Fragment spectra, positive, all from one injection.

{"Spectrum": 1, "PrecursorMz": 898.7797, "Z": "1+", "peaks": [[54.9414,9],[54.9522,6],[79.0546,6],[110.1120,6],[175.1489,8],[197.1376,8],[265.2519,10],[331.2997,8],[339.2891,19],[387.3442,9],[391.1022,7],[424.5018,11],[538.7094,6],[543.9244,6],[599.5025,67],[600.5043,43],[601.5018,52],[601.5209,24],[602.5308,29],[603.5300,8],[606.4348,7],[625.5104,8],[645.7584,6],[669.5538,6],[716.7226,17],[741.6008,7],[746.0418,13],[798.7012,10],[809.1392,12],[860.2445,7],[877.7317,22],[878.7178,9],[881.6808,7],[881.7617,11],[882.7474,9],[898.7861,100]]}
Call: Main product ions: 602.5308 C35H72NO6+, 601.5209 C39H69O4+, 599.5025 C39H67O4+, 339.2891 C21H39O3+. Ion formula C57H104NO6+; adduct and structure open. Class: Glycerolipids. Estimated probability 0.93. RT 9.3 min. Collision energy 10.

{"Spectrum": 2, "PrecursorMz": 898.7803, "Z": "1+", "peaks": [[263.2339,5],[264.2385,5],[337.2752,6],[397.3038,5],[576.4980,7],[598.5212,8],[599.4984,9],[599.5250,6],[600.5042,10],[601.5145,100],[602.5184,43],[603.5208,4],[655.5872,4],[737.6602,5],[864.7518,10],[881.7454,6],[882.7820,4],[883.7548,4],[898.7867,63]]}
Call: Lipid: TG 54:5 (C57H100O6, [M+NH4]+). RT 9.5 min. Collision energy 10.

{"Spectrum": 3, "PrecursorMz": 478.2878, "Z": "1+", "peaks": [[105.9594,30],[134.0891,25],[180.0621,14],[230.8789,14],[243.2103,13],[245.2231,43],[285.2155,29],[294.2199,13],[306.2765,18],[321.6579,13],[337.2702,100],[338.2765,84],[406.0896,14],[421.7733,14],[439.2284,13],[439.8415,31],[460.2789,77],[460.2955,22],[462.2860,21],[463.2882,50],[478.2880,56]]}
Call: LPE 18:2, C23H44NO7P, [M+H]+; lysophosphatidylethanolamine by its class-specific fragments. RT 8.9 min. Collision energy 10.

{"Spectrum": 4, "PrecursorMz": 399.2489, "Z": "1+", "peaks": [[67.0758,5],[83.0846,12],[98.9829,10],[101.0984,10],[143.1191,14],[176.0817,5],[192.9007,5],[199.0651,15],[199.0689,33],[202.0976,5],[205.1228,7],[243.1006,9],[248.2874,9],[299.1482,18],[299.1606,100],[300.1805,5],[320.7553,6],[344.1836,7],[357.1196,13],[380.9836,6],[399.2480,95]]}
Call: Tri(butoxyethyl)phosphate, CCCCOCCOP(=O)(OCCOCCCC)OCCOCCCC or a close isomer (C18H39O7P, [M+H]+). Class: Organic phosphoric acids and derivatives. Estimated probability 0.94. RT 9.3 min. Collision energy 10.
Candidates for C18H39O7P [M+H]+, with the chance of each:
Tri(butoxyethyl)phosphate, CCCCOCCOP(=O)(OCCOCCCC)OCCOCCCC 56%
tris[1-(2-methylpropoxy)ethyl] phosphate, CC(C)COC(C)OP(=O)(OC(C)OCC(C)C)OC(C)OCC(C)C 16%
something else 28%

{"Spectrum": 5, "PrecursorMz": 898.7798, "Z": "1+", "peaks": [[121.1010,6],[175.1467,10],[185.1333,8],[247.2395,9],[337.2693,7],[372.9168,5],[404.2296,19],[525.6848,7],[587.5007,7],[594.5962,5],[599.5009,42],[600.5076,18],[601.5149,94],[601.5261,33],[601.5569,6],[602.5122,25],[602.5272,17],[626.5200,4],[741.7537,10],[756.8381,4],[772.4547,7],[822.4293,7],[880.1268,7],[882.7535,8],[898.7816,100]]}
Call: Ion formula C57H104NO6+; adduct and structure open. Class: Glycerolipids. Estimated probability 0.96. RT 9.5 min. Collision energy 10.

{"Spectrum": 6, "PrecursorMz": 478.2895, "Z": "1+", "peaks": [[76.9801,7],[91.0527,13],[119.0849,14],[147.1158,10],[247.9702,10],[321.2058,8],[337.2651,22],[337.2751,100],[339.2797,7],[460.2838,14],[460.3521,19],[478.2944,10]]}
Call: lysophosphatidylethanolamine; LPE 18:2; C23H44NO7P; [M+H]+. RT 8.7 min. Collision energy 10.

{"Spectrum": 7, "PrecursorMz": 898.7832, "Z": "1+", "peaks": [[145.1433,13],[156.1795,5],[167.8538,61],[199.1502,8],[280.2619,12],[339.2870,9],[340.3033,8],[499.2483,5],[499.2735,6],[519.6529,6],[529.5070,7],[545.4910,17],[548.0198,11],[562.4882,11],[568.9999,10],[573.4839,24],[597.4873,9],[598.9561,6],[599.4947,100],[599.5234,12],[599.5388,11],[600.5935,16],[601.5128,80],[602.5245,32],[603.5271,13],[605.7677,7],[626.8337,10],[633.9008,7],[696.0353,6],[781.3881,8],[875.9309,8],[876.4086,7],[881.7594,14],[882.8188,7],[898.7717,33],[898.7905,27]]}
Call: Main product ions: 601.5128 C39H69O4+, 600.5935 C37H78NO4+, 573.4839 C37H65O4+, 545.4910 C36H65O3+. [M+NH4]+ of TG 54:5, C57H100O6 (rule-based lipid annotation). Only the total of carbons and double bonds is known. RT 9.4 min. Collision energy 10.

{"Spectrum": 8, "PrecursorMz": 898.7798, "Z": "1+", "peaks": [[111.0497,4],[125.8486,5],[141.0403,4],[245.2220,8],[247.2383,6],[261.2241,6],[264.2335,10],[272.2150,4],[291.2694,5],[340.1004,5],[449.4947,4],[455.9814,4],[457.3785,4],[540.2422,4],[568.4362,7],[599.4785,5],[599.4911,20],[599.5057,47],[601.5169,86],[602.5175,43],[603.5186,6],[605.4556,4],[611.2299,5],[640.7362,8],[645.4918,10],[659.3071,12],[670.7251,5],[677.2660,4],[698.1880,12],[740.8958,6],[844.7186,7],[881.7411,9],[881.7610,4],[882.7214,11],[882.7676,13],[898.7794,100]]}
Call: Assigned ions: 881.7610 C57H101O6+, 601.5169 C39H69O4+, 457.3785 C34H49+. Ion formula C57H104NO6+; adduct and structure open. Class: Glycerolipids. Estimated probability 0.99. RT 9.4 min. Collision energy 10.

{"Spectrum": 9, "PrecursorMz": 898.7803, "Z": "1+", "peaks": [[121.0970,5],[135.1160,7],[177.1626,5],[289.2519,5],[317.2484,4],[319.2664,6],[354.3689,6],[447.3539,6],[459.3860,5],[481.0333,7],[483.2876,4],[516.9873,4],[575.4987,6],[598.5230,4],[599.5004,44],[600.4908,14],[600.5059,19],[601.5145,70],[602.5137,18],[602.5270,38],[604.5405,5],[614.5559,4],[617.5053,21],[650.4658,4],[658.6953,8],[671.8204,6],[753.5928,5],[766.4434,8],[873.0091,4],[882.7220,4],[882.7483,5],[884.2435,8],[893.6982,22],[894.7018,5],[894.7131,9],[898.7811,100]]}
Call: Fragments: 602.5137 C38H68NO4+, 601.5145 C39H69O4+, 599.5004 C39H67O4+, 135.1160 C10H15+. Ion formula C57H104NO6+; adduct and structure open. Class: Glycerolipids. Estimated probability 0.97. RT 9.5 min. Collision energy 10.

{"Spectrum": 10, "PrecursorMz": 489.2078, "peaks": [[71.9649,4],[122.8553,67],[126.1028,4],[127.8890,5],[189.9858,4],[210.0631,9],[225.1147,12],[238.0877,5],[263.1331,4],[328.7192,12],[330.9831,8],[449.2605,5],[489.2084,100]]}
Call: Not annotated. RT 9.4 min. Collision energy 10.

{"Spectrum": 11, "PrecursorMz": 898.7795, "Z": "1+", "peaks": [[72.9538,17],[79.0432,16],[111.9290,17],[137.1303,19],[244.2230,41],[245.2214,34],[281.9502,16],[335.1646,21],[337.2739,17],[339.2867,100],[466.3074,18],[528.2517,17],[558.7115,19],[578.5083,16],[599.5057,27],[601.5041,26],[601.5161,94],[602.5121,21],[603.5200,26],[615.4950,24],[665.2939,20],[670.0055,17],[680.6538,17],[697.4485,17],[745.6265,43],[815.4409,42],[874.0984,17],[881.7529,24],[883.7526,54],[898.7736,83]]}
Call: Main product ions: 745.6265 C47H85O6+, 615.4950 C39H67O5+, 601.5161 C39H69O4+, 339.2867 C21H39O3+. Level 4: C57H104NO6+. RT 9.0 min. Collision energy 10.

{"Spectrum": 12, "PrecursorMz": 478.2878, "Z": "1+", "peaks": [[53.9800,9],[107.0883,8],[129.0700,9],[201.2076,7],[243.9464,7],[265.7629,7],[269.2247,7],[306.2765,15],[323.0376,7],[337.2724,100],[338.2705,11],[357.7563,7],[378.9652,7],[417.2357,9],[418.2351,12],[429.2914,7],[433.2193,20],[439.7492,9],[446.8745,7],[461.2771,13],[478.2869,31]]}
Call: LPE 18:2, C23H44NO7P, [M+H]+; lysophosphatidylethanolamine by its class-specific fragments. Double-bond position and branching are not determined. RT 8.9 min. Collision energy 10.

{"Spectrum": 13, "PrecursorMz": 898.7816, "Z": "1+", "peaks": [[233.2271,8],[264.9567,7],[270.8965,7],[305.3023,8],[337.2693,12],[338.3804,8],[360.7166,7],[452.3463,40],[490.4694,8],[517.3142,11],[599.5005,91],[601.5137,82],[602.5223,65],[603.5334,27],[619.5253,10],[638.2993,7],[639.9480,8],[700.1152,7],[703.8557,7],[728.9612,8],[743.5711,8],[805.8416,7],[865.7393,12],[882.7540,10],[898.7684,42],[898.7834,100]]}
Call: Fragment formulas: 882.7540 C56H100NO6+, 619.5253 C39H71O5+, 603.5334 C39H71O4+, 601.5137 C39H69O4+, 599.5005 C39H67O4+, 233.2271 C17H29+. Level 3: TG 54:5 | C57H100O6 | [M+NH4]+. RT 9.2 min. Collision energy 10.

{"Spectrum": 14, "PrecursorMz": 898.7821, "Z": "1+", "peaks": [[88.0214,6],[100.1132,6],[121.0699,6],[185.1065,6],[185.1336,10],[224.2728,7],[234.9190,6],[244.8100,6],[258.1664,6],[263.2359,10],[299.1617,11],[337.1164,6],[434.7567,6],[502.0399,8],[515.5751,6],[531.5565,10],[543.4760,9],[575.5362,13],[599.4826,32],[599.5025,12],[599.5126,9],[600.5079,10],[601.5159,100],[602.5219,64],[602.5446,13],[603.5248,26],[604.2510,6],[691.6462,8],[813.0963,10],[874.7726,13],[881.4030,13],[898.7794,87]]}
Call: Lipid: TG 54:5 (C57H100O6, [M+NH4]+). RT 9.2 min. Collision energy 10.

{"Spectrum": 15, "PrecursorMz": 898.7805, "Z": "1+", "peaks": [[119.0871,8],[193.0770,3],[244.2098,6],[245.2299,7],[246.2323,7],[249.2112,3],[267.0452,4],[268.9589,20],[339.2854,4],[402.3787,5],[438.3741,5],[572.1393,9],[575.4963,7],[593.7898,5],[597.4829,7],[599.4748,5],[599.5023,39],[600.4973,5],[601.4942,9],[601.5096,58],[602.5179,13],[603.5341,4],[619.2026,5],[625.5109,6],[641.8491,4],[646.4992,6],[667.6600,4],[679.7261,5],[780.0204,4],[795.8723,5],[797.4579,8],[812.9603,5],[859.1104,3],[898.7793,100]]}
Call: triacylglycerol; TG 54:5; C57H100O6; [M+NH4]+. RT 9.3 min. Collision energy 10.

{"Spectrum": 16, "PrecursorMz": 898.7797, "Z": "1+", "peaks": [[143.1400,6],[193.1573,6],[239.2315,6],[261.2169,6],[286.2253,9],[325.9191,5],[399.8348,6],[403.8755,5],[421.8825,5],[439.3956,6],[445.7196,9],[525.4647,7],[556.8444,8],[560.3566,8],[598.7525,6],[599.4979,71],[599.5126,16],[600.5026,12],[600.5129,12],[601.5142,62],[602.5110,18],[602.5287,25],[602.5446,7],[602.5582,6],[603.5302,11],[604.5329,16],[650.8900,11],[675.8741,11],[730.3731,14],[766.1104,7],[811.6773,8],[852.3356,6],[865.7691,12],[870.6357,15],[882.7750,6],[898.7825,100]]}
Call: Ion formula C57H104NO6+; adduct and structure open. Class: Glycerolipids. Estimated probability 0.90. RT 9.3 min. Collision energy 10.

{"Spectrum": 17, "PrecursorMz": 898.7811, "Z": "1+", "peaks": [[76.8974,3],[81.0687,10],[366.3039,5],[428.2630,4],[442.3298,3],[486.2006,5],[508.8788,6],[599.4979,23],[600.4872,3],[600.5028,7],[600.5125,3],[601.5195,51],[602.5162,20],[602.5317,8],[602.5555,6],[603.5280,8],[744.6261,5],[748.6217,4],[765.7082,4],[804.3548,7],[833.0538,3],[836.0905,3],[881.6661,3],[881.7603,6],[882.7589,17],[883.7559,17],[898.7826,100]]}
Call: Ion formula C57H104NO6+; adduct and structure open. Class: Glycerolipids. Estimated probability 0.97. RT 9.5 min. Collision energy 10.

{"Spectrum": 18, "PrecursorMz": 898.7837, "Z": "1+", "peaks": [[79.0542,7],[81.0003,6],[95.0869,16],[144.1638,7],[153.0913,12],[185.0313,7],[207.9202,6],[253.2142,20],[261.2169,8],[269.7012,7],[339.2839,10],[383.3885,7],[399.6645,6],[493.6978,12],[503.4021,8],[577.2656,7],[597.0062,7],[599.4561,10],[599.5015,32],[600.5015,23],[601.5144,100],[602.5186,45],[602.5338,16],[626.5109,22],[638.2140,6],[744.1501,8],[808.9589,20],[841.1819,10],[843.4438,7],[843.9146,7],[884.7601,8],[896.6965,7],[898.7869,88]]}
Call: Ion formula C57H104NO6+; adduct and structure open. Class: Glycerolipids. Estimated probability 0.94. RT 9.1 min. Collision energy 10.

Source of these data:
Acquired on: Waters SYNAPT G2-S
